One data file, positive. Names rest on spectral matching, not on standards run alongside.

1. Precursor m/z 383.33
81.0705;100 = C6H9+,93.0704;49 = C7H9+,95.0861;82 = C7H11+,105.0705;30 = C8H9+,107.0861;52 = C8H11+,109.1016;62 = C8H13+,119.0860;39 = C9H11+,121.1015;51,133.1015;31,135.1172;43 = C10H15+,147.1172;37 = C11H15+,149.1328;56 = C11H17+,159.1173;32 = C12H15+,161.1328;44 = C12H17+
Result: [M+H-H2O]+ of 24-oxocholesterol (LMST01010133) (C27H44O2); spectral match. CC(C)C(=O)CCC(C)C1CCC2C3CC=C4CC(O)CCC4(C)C3CCC12C. RT 509 s.

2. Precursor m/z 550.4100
81.0705;48 = C6H9+,93.0704;62 = C7H9+,95.0860;44 = C7H11+,105.0703;67 = C8H9+,107.0859;65 = C8H11+,109.1015;38 = C8H13+,119.0859;100 = C9H11+,121.1015;94,131.0858;45 = C10H11+,133.1014;58,143.0856;30,145.1013;83 = C11H13+,157.1014;46 = C12H13+,159.1170;35 = C12H15+
Result: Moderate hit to alisol A 24-acetate, CC(=O)OC(C(O)CC(C)C1=C2CC(O)C3C4(C)CCC(=O)C(C)(C)C4CCC3(C)C2(C)CC1)C(C)(C)O; C32H52O6 as [M+NH4]+. The formula is firmer than the structure. RT 542 s.

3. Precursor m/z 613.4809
67.0548;66 = C5H7+,69.0705;36 = C5H9+,81.0703;97 = C6H9+,89.0601;78,93.0702;54 = C7H9+,95.0858;100 = C7H11+,107.0857;42 = C8H11+,109.1013;70 = C8H13+,119.0856;37 = C9H11+,121.1012;63,133.1010;41,135.1169;45 = C10H15+,145.1010;34 = C11H13+,147.1166;38 = C11H15+
Result: DG 36:6, C39H64O5, [M+H]+ (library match). RT 507 s.

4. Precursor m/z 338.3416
55.0549;37 = C4H7+,57.0706;74 = C4H9+,69.0705;100 = C5H9+,71.0861;50 = C5H11+,81.0704;48 = C6H9+,83.0860;96 = C6H11+,95.0859;50 = C7H11+,97.1015;80 = C7H13+,100.0760;27 = C5H10NO+,109.1014;29 = C8H13+,111.1170;31 = C8H15+,114.0915;28 = C6H12NO+,121.1013;30,135.1168;32 = C10H15+
Result: Lipid FA 22:1 amide (C22H43NO, [M+H]+), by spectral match. Double-bond position and branching are not determined. RT 503 s.

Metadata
Source: Euphorbiaceae
Instrument: Q-Exactive Plus
Study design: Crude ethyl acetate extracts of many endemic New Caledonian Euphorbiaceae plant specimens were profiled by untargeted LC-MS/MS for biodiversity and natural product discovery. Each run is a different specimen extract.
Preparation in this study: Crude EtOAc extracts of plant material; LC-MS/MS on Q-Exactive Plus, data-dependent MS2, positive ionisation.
Material: plant crude extract
Setting: New Caledonia
Method: Q-Exactive Plus, ddMS2, positive mode
Extract: ethyl acetate
Study: New Caledonian Euphorbiaceae part2
